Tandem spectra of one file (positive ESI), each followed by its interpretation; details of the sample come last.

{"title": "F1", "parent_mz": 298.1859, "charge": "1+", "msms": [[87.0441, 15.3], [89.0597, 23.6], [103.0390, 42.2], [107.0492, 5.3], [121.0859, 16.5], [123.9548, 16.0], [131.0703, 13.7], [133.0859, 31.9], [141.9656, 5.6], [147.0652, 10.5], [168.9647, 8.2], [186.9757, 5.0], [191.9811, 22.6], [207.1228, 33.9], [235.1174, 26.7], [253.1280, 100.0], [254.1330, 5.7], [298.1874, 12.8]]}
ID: Likely formula C12H24O7 ([M+NH4]+, ion C12H28NO7+). Estimated probability 0.94. Retention 0.4 min.
Structure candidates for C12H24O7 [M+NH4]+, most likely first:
48% CCOC(=O)COCCOCCOCCOCCO
52% other

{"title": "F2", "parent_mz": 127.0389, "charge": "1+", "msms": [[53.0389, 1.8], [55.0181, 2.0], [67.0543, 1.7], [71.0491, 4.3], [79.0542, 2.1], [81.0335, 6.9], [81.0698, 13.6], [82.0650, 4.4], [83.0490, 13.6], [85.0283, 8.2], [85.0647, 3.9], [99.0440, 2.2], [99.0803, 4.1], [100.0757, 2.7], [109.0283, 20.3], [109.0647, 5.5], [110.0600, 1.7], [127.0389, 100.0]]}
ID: The ion is C6H7O3+. Estimated probability 1.00. Retention 0.6 min.

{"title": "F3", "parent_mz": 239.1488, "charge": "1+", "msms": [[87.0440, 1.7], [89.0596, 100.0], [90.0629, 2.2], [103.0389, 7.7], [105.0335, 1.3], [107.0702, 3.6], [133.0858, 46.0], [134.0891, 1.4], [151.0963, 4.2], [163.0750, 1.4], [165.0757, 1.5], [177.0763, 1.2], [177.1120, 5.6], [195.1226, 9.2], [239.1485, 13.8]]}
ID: The ion is C10H23O6+. Possibly formed in the source. Estimated probability 1.00. Retention 0.6 min.

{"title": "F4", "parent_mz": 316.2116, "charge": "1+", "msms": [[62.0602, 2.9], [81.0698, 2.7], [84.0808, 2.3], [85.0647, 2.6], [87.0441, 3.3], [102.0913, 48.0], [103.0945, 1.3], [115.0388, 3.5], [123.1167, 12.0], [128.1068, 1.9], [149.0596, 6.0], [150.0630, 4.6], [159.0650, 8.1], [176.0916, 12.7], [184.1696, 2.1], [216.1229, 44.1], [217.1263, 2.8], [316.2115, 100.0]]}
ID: Likely formula C16H29NO5 ([M+H]+, ion C16H30NO5+). Estimated probability 0.98. Retention 0.6 min.
Structure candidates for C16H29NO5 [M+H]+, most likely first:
49% COC(=O)CCC(=O)OCCN1C(C)(C)CC(O)CC1(C)C
6% C=C(CC(=O)OC)OOCCN1C(C)(C)CC(O)CC1(C)C
3% COC(=O)CCC(=O)OCCN1C(C)(C)CCC(O)C1(C)C
42% other

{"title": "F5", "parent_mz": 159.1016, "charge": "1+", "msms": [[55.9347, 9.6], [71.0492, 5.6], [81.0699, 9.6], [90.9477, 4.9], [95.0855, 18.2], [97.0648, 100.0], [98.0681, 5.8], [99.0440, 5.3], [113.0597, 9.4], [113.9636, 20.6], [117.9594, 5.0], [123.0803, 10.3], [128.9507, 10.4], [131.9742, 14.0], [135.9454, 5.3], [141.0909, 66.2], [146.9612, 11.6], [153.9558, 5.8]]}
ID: Likely formula C8H14O3 ([M+H]+, ion C8H15O3+). Estimated probability 0.90. Retention 0.7 min.

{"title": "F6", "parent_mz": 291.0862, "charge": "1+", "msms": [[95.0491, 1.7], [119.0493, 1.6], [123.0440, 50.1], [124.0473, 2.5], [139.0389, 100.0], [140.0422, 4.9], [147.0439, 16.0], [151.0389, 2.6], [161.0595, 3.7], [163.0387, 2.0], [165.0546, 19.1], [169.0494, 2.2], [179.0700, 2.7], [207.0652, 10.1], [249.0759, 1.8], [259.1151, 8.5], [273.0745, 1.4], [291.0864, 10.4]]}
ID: Level 2: epicatechin | C15H14O6 | [M+H]+ | Oc1cc(O)c2c(c1)OC(c1ccc(O)c(O)c1)C(O)C2 The isomer 3`,4,4`,5,7-Pentahydroxyflavan (Oc1cc(O)c2c(c1)OC(c1ccc(O)c(O)c1)CC2O) fits about as well. Retention 0.7 min.

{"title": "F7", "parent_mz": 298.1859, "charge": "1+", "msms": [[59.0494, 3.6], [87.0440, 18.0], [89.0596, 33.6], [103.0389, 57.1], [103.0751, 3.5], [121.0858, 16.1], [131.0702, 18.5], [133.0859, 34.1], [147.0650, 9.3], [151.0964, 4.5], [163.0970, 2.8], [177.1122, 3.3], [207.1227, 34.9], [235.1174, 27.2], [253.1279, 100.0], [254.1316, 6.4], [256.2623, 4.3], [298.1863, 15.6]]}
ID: Likely formula C12H24O7 ([M+NH4]+, ion C12H28NO7+). Likely class: Carboxylic acids and derivatives. Estimated probability 0.97. Retention 0.7 min.
Structure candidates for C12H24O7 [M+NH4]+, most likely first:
48% CCOC(=O)COCCOCCOCCOCCO
52% other

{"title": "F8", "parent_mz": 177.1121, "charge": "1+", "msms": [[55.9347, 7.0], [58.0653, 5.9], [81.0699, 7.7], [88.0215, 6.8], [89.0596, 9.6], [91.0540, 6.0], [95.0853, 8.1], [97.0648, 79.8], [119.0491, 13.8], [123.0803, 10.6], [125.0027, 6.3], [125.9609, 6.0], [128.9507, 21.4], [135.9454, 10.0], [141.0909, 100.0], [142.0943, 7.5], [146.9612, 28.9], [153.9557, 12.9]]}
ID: Likely formula C8H16O4 ([M+H]+, ion C8H17O4+). Estimated probability 0.93. Retention 0.7 min.
Structure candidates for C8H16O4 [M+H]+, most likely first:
18% CC(O)C1(O)CCC(O)OC1C (in silico)
4% 2,3-Dihydropyrenophorolic acid, CC(O)CCC(O)CCC(=O)O
78% other

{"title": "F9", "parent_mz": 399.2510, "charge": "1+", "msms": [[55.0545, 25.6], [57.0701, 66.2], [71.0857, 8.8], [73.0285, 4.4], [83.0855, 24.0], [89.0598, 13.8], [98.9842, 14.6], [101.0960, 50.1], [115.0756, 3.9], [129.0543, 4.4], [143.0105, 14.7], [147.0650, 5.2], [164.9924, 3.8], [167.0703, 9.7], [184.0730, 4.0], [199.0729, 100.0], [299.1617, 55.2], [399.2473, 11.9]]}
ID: Tri(butoxyethyl)phosphate, CCCCOCCOP(=O)(OCCOCCCC)OCCOCCCC or a close isomer (C18H39O7P, [M+H]+). Likely class: Organic phosphoric acids and derivatives. Estimated probability 0.93. Retention 0.7 min.
Structure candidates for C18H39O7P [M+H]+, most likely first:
47% Tri(butoxyethyl)phosphate, CCCCOCCOP(=O)(OCCOCCCC)OCCOCCCC
53% other

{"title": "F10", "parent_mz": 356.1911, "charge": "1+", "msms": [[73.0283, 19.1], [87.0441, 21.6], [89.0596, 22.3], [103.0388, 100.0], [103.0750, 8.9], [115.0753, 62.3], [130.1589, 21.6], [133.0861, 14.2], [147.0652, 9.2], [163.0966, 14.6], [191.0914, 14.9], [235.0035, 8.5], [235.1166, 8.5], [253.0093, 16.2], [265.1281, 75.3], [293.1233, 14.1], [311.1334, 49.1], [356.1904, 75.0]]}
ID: The ion is C14H30NO9+. Estimated probability 0.95. Retention 0.7 min.

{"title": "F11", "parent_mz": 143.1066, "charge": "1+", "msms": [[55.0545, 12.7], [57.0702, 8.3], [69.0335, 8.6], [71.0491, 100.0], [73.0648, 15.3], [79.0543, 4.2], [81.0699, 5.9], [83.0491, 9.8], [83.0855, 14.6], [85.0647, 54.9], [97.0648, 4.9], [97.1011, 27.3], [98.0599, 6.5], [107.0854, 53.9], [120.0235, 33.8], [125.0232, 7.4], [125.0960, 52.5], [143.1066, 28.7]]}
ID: The ion is C8H15O2+. Estimated probability 1.00. Retention 0.8 min.

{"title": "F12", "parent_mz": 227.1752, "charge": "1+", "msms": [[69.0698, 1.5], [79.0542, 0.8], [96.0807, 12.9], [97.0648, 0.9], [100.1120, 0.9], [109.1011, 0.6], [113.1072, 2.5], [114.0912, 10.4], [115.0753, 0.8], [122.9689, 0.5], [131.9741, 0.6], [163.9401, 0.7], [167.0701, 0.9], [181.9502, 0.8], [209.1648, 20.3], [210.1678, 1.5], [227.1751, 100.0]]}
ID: The ion is C12H23N2O2+. Estimated probability 0.99. Retention 0.8 min.

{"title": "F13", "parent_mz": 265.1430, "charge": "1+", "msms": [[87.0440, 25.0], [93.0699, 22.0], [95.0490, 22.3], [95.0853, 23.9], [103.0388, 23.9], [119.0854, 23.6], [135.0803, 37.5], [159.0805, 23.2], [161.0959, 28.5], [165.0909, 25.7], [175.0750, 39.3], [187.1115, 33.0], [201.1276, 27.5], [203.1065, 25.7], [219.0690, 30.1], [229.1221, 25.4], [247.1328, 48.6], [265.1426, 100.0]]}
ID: The ion is C15H21O4+. Estimated probability 1.00. Retention 0.8 min.

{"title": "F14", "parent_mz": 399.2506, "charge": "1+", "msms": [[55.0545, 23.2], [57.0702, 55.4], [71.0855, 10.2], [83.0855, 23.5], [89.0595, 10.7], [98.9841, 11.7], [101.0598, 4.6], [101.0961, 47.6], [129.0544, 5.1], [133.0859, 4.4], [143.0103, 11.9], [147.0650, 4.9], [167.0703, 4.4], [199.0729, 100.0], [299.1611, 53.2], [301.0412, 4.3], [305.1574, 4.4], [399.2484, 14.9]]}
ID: Tri(butoxyethyl)phosphate, CCCCOCCOP(=O)(OCCOCCCC)OCCOCCCC or a close isomer (C18H39O7P, [M+H]+). Estimated probability 0.94. Retention 0.9 min.
Structure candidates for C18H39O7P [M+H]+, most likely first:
47% Tri(butoxyethyl)phosphate, CCCCOCCOP(=O)(OCCOCCCC)OCCOCCCC
53% other

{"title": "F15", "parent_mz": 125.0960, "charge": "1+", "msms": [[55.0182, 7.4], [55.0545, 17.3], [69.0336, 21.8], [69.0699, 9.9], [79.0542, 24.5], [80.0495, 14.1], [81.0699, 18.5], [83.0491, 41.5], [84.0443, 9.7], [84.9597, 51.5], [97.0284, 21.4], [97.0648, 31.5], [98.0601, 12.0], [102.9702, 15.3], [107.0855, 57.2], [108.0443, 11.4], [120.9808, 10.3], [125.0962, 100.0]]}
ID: The ion is C8H13O+. Possibly formed in the source. Estimated probability 0.99. Retention 1.0 min.

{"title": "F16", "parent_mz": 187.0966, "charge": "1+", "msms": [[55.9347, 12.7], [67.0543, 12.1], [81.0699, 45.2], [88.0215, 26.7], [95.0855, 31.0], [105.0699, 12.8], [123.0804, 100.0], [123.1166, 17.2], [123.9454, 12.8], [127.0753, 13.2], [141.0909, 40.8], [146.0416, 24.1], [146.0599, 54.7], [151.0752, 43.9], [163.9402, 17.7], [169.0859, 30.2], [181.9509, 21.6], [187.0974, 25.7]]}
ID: Likely formula C9H14O4 ([M+H]+, ion C9H15O4+). Estimated probability 0.93. Retention 1.0 min.

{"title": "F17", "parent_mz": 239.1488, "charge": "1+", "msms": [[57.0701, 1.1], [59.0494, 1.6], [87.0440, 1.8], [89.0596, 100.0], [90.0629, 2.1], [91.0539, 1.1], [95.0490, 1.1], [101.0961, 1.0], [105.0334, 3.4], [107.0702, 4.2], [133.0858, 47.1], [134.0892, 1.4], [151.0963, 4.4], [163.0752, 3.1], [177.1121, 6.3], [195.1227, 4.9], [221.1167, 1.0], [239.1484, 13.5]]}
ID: The ion is C10H23O6+. Likely class: Organooxygen compounds. Possibly formed in the source. Estimated probability 1.00. Retention 1.0 min.

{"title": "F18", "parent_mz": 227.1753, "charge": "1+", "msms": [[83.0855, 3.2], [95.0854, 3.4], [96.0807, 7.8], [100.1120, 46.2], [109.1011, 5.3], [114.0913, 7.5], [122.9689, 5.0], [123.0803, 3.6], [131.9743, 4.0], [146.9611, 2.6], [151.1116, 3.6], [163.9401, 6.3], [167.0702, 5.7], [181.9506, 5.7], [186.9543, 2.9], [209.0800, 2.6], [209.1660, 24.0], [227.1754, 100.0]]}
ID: The ion is C12H23N2O2+. Estimated probability 0.99. Retention 1.0 min.
Structure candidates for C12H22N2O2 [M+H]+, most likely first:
11% 1,8-diazacyclotetradecane-2,7-dione, O=C1CCCCC(=O)NCCCCCCN1
89% other

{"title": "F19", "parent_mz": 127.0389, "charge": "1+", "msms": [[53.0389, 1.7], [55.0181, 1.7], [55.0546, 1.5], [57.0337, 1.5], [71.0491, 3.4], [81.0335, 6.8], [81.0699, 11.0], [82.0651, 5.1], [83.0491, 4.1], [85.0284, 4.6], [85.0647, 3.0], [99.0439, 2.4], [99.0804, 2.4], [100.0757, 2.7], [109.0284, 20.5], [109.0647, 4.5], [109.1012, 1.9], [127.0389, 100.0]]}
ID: The ion is C6H7O3+. Estimated probability 1.00. Retention 1.0 min.

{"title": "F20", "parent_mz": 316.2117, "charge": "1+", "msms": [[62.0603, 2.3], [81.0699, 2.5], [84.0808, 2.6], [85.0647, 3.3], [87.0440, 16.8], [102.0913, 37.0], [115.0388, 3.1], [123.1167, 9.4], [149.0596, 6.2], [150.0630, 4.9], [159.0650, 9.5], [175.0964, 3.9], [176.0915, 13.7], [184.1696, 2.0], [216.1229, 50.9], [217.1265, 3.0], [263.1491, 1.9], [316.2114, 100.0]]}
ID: Likely formula C16H29NO5 ([M+H]+, ion C16H30NO5+). Estimated probability 0.98. Retention 1.0 min.
Structure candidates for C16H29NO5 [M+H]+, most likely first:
49% COC(=O)CCC(=O)OCCN1C(C)(C)CC(O)CC1(C)C
6% C=C(CC(=O)OC)OOCCN1C(C)(C)CC(O)CC1(C)C
3% COC(=O)CCC(=O)OCCN1C(C)(C)CCC(O)C1(C)C
42% other

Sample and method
Source given for the study: built environment
Acquired on: Q Exactive
Preparation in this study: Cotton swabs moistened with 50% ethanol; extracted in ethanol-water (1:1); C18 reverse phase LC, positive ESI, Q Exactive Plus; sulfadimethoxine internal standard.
Extract: 50% ethanol
Surface location: floor_Office
Setting: research building
Method: C18 positive ESI Q Exactive Plus
Material: linoleum surface swab
Title: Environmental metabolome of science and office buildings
